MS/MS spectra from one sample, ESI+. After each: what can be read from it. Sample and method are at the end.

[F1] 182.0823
tall [>30%] | 136.076 [C8H10NO+ tyrosine immonium], 123.045 [C7H7O2+ (C2H5NO lost)], 119.050 [C8H7O+ (CH5NO2 lost)], 95.049 [C6H7O+ (*c1ccc(O)cc1)], 91.054 [C7H7+ benzyl/tropylium]
medium [10-30%] | 107.050 [C7H7O+ hydroxybenzyl], 105.045, 96.045
short [<10%] | 182.082 [C9H12NO3+ (precursor)], 147.045 [C9H7O2+ (H2O + NH3 lost)], 138.056, 137.079, 137.048, 131.976, 120.049, 118.066 [C8H8N+ (CH2O2 + H2O lost)], 116.986, 113.967, 110.061, 109.064 [C7H9O+ (*Cc1ccc(O)cc1)], 108.049, 103.054 [C8H7+ (CH5NO3 lost)], 98.977, 97.968, 92.058, 77.039 [C6H5+ phenyl], 65.040 [C5H5+]
Assignment: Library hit: Tyrosine; C9H11NO3; [M+H]+; NC(Cc1ccc(O)cc1)C(=O)O. Compound class: Organic acids and derivatives / Carboxylic acids and derivatives. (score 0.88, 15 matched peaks). Eluted at 0.4 min.

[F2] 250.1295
tall [>30%] | 186.113 [C9H16NO3+ (CH2O2 + H2O lost)], 168.103 [C9H14NO2+ (CH6O4 lost)]
medium [10-30%] | 232.119 [C10H18NO5+ (H2O lost)], 214.108 [C10H16NO4+ (2 H2O lost)], 137.046 [C4H9O5+], 131.058, 114.092 [C6H12NO+], 84.082 [C5H10N+]
short [<10%] | 207.114, 204.125 [C9H18NO4+ (CH2O2 lost)], 196.096 [C10H14NO3+ (3 H2O lost)], 193.005, 187.117, 176.070, 164.071 [C9H10NO2+ (CH10O4 lost)], 153.041, 150.093 [C9H12NO+], 150.056, 142.087, 140.109, 136.060 [C4H10NO4+], 130.087, 130.052, 126.092 [C7H12NO+], 126.056, 124.075, 116.986, 110.975, 110.074, 100.077, 98.976, 97.029, 96.081, 87.031, 86.098, 72.082
Assignment: Likely formula C10H19NO6 ([M+H]+, ion C10H20NO6+). Class: Carboxylic acids and derivatives. (p = 0.96). Eluted at 0.4 min.
Chance of each structure for C10H19NO6 [M+H]+: CC(C)C(NCC(=O)C(O)C(O)CO)C(=O)O (0.30); O=C(O)CCCCNCC1(O)OCC(O)C1O (0.08); not listed (0.62)

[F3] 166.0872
tall [>30%] | 120.081 [C8H10N+ phenylalanine immonium], 103.055 [C8H7+ (CH5NO2 lost)]
medium [10-30%] | 105.045
short [<10%] | 121.085, 119.073, 107.049, 104.058, 95.049 [C6H7O+ (C3H5NO lost)], 93.070 [C7H9+ (*Cc1ccccc1)], 91.054 [C7H7+ benzyl/tropylium], 84.960, 79.055 [C6H7+ (*c1ccccc1)], 77.039
Assignment: Neutral formula C9H11NO2 ([M+H]+); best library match Phenylalanine, SMILES NC(Cc1ccccc1)C(=O)O. Belongs to Organic acids and derivatives > Carboxylic acids and derivatives. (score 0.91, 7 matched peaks). Eluted at 0.9 min.

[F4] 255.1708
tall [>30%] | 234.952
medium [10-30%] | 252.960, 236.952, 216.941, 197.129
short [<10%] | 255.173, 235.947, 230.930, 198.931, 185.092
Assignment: Unassigned. Eluted at 1.3 min.

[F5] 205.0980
tall [>30%] | 146.061 [C9H8NO+ (C2H5NO lost)], 144.081 [C10H10N+ (CH3NO2 lost)], 143.074, 132.081 [C9H10N+ (*Cc1c[nH]c2ccccc12)], 118.066 [C8H8N+ (*c1c[nH]c2ccccc12)]
medium [10-30%] | 188.071 [C11H10NO2+ (NH3 lost)], 174.987, 170.061 [C11H8NO+ (H2O + NH3 lost)], 159.093 [C10H11N2+ tryptophan immonium], 142.067 [C10H8N+ (CH5NO2 lost)], 130.065 [C9H8N+ indolylmethyl (quinolinium)], 117.059, 115.054 [C9H7+ (C2H6N2O2 lost)]
short [<10%] | 184.969, 156.976, 155.062, 147.061, 145.085, 140.051, 138.967, 132.043, 131.070, 119.070, 91.054 [C7H7+]
Assignment: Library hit: Tryptophan; C11H12N2O2; [M+H]+; NC(Cc1c[nH]c2ccccc12)C(=O)O. (Organoheterocyclic compounds > Indoles and derivatives). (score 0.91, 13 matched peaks). Eluted at 2.1 min.

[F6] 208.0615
tall [>30%] | 162.056 [C9H8NO2+ (CH2O2 lost)]
medium [10-30%] | 144.045 [C9H6NO+ (CH2O2 + H2O lost)], 134.061 [C8H8NO+ (C2H2O3 lost)], 116.050 [C8H6N+ (C2H4O4 lost)]
short [<10%] | 163.059, 148.040 [C8H6NO2+ (C2H4O2 lost)], 145.049, 92.050
Assignment: Likely formula C10H9NO4 ([M+H]+, ion C10H10NO4+). Class: Indoles and derivatives. (p = 1.00). Eluted at 2.8 min.
Chance of each structure for C10H9NO4 [M+H]+: 2-(7-hydroxy-2-oxo-1,3-dihydroindol-3-yl)acetic acid, O=C(O)CC1C(=O)Nc2c(O)cccc21 (0.14); 2-(6-hydroxy-2-oxo-1,3-dihydroindol-3-yl)acetic acid, O=C(O)CC1C(=O)Nc2cc(O)ccc21 (0.05); 2-(5-hydroxy-2-oxo-1,3-dihydroindol-3-yl)acetic acid, O=C(O)CC1C(=O)Nc2ccc(O)cc21 (in silico) (0.03); not listed (0.78)

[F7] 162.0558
tall [>30%] | 162.056 [C9H8NO2+ (precursor)], 144.046 [C9H6NO+ (H2O lost)], 134.061 [C8H8NO+ (CO lost)], 116.050 [C8H6N+ (CH2O2 lost)], 89.039 [C7H5+ (C2H3NO2 lost)]
medium [10-30%] | 145.051, 117.056, 107.049 [C7H7O+ (C2HNO lost)]
short [<10%] | 160.041, 148.039, 148.009, 146.059, 143.038, 135.063, 133.053, 128.024, 119.021, 117.036, 106.066 [C7H8N+ (C2O2 lost)], 105.047, 104.052, 95.050, 92.049, 91.053 [C7H7+ (C2HNO2 lost)], 90.043, 79.054
Assignment: Composition C9H8NO2+; not identified further. Class: Quinolines and derivatives. (p = 1.00). Eluted at 2.9 min.

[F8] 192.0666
tall [>30%] | 146.061 [C9H8NO+ (CH2O2 lost)], 128.050 [C9H6N+ (CH2O2 + H2O lost)]
medium [10-30%] | 132.045 [C8H6NO+ (C2H4O2 lost)]
short [<10%] | 147.065, 129.050, 118.066 [C8H8N+ (C2H2O3 lost)], 91.054 [C7H7+]
Assignment: Putatively (2-oxo-2,3-dihydro-1H-indol-3-yl)acetic acid (C10H9NO3, [M+H]+): c1cccc2c1N=C(O)C2CC(=O)O Could also be 2-oxo-1,2,3,4-tetrahydroquinoline-4-carboxylic acid (O=C1CC(C(=O)O)c2ccccc2N1). (Indoles and derivatives). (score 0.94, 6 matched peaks). Eluted at 3.2 min.

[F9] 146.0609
tall [>30%] | 146.061 [C9H8NO+ (precursor)], 129.050, 128.050 [C9H6N+ (H2O lost)]
medium [10-30%] | 91.055 [C7H7+ (C2HNO lost)]
short [<10%] | 132.045 [C8H6NO+ (CH2 lost)], 130.064, 130.044, 119.053, 118.064 [C8H8N+ (CO lost)], 117.058, 105.045, 103.055, 102.047, 101.040, 95.049, 77.038
Assignment: Composition C9H8NO+; not identified further. Class: Isoquinolines and derivatives. May be an in-source fragment. (p = 1.00). Eluted at 3.2 min.

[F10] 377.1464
tall [>30%] | 377.147 [C17H21N4O6+ (precursor)], 243.089
medium [10-30%] | 244.091, 172.088 [C10H10N3+]
short [<10%] | 359.137 [C17H19N4O5+ (H2O lost)], 245.093, 216.078, 200.083 [C11H10N3O+], 198.068
Assignment: Formula C17H20N4O6, ion [M+H]+. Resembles Riboflavin (Cc1cc2nc3c(=O)[nH]c(=O)nc-3n(CC(O)C(O)C(O)CO)c2cc1C) but not peak for peak; possibly an isomer. Compound class: Pteridines and derivatives. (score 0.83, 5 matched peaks). Eluted at 3.2 min.

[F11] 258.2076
tall [>30%] | 258.208 [C14H28NO3+ (precursor)], 240.197 [C14H26NO2+ (H2O lost)], 222.186 [C14H24NO+ (2 H2O lost)]
medium [10-30%] | 241.200
short [<10%] | 223.191, 95.086 [C7H11+], 93.070, 81.071 [C6H9+], 70.066
Assignment: Likely formula C14H27NO3 ([M+H]+, ion C14H28NO3+). (p = 0.94). Eluted at 3.4 min.
Chance of each structure for C14H27NO3 [M+H]+: CC1NC(CCCCCCCC(=O)O)CCC1O (0.21); not listed (0.79)

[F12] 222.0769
tall [>30%] | 162.056 [C9H8NO2+ (C2H4O2 lost)]
medium [10-30%] | 144.045 [C9H6NO+ (C2H6O3 lost)], 134.061 [C8H8NO+ (C3H4O3 lost)]
short [<10%] | 163.059, 148.040 [C8H6NO2+ (C3H6O2 lost)], 116.051 [C8H6N+]
Assignment: Likely formula C11H11NO4 ([M+H]+, ion C11H12NO4+). Class: Indoles and derivatives. (p = 0.99). Eluted at 3.5 min.
Chance of each structure for C11H11NO4 [M+H]+: Methyl 5-hydroxyoxindole-3-acetate, COC(=O)CC1C(=O)Nc2ccc(O)cc21 (0.11); 3,5-dihydroxy-3-(2-oxopropyl)-1H-indol-2-one, CC(=O)CC1(O)C(=O)Nc2ccc(O)cc21 (0.05); not listed (0.84)

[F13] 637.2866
tall [>30%] | 453.223, 452.219 [C25H30N3O5+], 311.140 [C18H19N2O3+]
medium [10-30%] | 620.280, 619.276 [C33H39N4O8+ (H2O lost)], 479.204 [C23H31N2O9+], 478.199 [C26H28N3O6+], 339.135 [C19H19N2O4+], 338.126 [C16H20NO7+], 337.121 [C19H17N2O4+], 313.156 [C18H21N2O3+], 312.146, 166.087 [C9H12NO2+], 164.072 [C9H10NO2+]
short [<10%] | 637.293 [C33H41N4O9+ (precursor)], 621.285, 594.301, 593.298 [C32H41N4O7+ (CO2 lost)], 496.204, 480.212, 460.188, 454.228, 385.140, 357.146 [C19H21N2O5+], 340.141, 314.159, 313.121 [C17H17N2O4+], 307.166 [C16H23N2O4+], 297.125, 289.154, 287.141 [C16H19N2O3+], 261.125, 174.055, 167.091, 148.077 [C9H10NO+], 140.072 [C7H10NO2+]
Assignment: Likely formula C33H40N4O9 ([M+H]+, ion C33H41N4O9+). (p = 0.94). Eluted at 3.7 min.
Chance of each structure for C33H40N4O9 [M+H]+: CC1=C(CCC(=O)O)C(=Cc2[nH]c(CC3NC(=O)C(C(O)CO)=C3C)c(C)c2CCC(=O)O)N=C1C=C1NC(=O)C(C)=C1CCO (in silico) (0.06); Cc1c(C=O)[nH]c(Cc2[nH]c3c(c2C)C(=O)C(C(=O)O)C3c2[nH]c(CC3NC(=O)C(CO)C3C)c(C)c2CCC(=O)O)c1CCO (in silico) (0.04); not listed (0.90)

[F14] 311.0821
tall [>30%] | 156.077 [C6H10N3O2+], 156.012 [C6H6NO2S+], 108.045 [C6H6NO+]
medium [10-30%] | 311.082 [C12H15N4O4S+ (precursor)], 245.104 [C12H13N4O2+ (H2O2S lost)], 173.059, 155.070 [C8H11O3+], 154.062 [C6H8N3O2+], 92.050 [C6H6N+]
short [<10%] | 263.082, 246.107, 230.083, 218.024 [C6H8N3O4S+ (C6H7N lost)], 158.010, 157.080, 147.081, 141.054, 127.052 [C5H7N2O2+], 126.064, 110.059, 109.046, 107.087, 105.068, 70.066
Assignment: Neutral formula C12H14N4O4S ([M+H]+); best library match Sulfadimethoxine, SMILES Nc1ccc(S(=O)(=O)Nc2cc(OC)nc(OC)n2)cc1. The isomer Sulfadoxine (COc1ncnc(NS(=O)(=O)c2ccc(N)cc2)c1OC) fits about as well. Compound class: Benzene and substituted derivatives. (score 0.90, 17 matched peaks). Eluted at 4.2 min.

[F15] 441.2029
tall [>30%] | 177.056 [C10H9O3+ feruloyl acylium], 145.029 [C9H5O2+]
medium [10-30%] | 178.059
short [<10%] | 265.157 [C14H21N2O3+ (*NCCCCNC(=O)C=Cc1ccc(O)c(OC)c1)], 149.060 [C9H9O2+ (*C=Cc1ccc(O)c(OC)c1)], 146.031, 117.034 [C8H5O+]
Assignment: [M+H]+, C24H28N2O6, C(=Cc1ccc(O)c(OC)c1)C(=O)NCCCCNC(=O)C=Cc1ccc(O)c(OC)c1, Diferuloyl putrescine [level 2]. Belongs to Benzenoids / Phenols. Eluted at 4.3 min.

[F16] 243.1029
tall [>30%] | 133.065 [C9H9O+], 123.045 [C7H7O2+], 107.048, 105.070 [C8H9+]
short [<10%] | 189.043, 141.022, 137.064, 131.049, 121.061, 106.077, 105.045, 95.085, 95.047, 91.055, 79.052
Assignment: Equol, C15H14O3, [M+H]+, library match (level 2). SMILES Oc1ccc(C2COc3cc(O)ccc3C2)cc1. (Phenylpropanoids and polyketides > Isoflavonoids). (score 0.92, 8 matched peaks). Eluted at 4.7 min.

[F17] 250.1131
tall [>30%] | 182.050 [C6H8N5S+ (C5H8 lost)], 134.046 [C5H4N5+]
medium [10-30%] | 204.140, 194.052 [C7H8N5S+ (C4H8 lost)], 165.024 [C6H5N4S+ (C5H11N lost)], 152.059
short [<10%] | 189.115, 183.052, 176.109, 167.084, 167.024, 161.084, 160.073, 140.027
Assignment: Likely formula C11H15N5S ([M+H]+, ion C11H16N5S+). Class: Imidazopyrimidines. (p = 0.96). Eluted at 4.8 min.
Chance of each structure for C11H15N5S [M+H]+: N-(3-methylbut-2-enyl)-2-methylsulfanyl-7H-purin-6-amine, CSc1nc(NCC=C(C)C)c2[nH]cnc2n1 (0.34); not listed (0.66)

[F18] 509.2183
tall [>30%] | 429.263 [C24H38NaO5+ (SO3 lost)], 413.266 [C24H38NaO4+ (O4S lost)], 411.252 [C24H36NaO4+ (H2O4S lost)]
medium [10-30%] | 414.268, 412.254, 355.264 [C22H36NaO2+], 184.074
short [<10%] | 507.268, 431.278, 430.262, 411.177, 373.269, 356.267, 219.139
Assignment: Likely formula C24H38O8S ([M+Na]+, ion C24H38NaO8S+). Class: Steroids and steroid derivatives. (p = 0.93). Eluted at 4.8 min.
Chance of each structure for C24H38O8S [M+Na]+: CC(CCC(=O)O)C1CCC2C3C(O)CC4CC(OS(=O)(=O)O)CCC4(C)C3CC(=O)C12C (in silico) (0.13); CC(CCC(=O)O)C1CCC2C3C(OS(=O)(=O)O)CC4CC(=O)CCC4(C)C3CC(O)C12C (0.13); CC(CCC(=O)O)C1CCC2C3C(=O)CC4CC(O)CCC4(C)C3CC(OS(=O)(=O)O)C12C (in silico) (0.03); not listed (0.71)

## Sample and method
Sample origin: Mus musculus
MS platform: maXis
Preparation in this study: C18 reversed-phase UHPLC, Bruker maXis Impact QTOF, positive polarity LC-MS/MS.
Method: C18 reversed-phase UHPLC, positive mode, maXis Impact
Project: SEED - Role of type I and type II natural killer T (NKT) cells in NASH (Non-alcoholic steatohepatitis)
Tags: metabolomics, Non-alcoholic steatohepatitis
